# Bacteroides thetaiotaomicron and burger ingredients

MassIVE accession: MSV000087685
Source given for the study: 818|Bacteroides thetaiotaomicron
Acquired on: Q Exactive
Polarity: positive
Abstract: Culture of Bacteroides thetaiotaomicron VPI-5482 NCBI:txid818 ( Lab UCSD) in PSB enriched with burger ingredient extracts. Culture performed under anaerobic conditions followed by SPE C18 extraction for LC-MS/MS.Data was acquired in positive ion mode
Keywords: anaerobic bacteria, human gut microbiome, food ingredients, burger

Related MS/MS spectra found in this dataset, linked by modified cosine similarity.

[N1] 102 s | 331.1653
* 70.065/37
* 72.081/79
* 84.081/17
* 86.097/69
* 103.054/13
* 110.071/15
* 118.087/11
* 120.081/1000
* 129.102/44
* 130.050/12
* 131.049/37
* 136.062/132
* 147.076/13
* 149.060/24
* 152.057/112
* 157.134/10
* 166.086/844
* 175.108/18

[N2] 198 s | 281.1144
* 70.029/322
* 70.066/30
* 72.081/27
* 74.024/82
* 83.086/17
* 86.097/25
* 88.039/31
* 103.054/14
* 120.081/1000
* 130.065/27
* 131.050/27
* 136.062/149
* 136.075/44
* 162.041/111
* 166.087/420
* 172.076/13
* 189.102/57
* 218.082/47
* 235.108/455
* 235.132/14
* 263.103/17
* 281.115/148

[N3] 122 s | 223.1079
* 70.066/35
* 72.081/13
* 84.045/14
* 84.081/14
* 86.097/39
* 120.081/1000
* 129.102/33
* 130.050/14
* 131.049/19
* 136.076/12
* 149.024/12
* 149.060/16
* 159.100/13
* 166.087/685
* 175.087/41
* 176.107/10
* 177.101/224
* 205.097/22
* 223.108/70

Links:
N1 = N3 +C7H8O (108.057)
N2 = N3 +C2H2O2 (58.006)

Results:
N3: [M+H]+, C11H14N2O3, NCC(=O)NC(Cc1ccccc1)C(=O)O, Glycyl-L-phenylalanine [level 2]
N1: Ion formula C18H23N2O4+; adduct and structure open. Class: Carboxylic acids and derivatives.
N2: [M+H]+ of C13H16N2O5. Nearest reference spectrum Asp-Phe, C(Cc1ccccc1)(N=C(O)C(N)CC(=O)O)C(=O)O; the fit is partial, so an isomer is as likely.
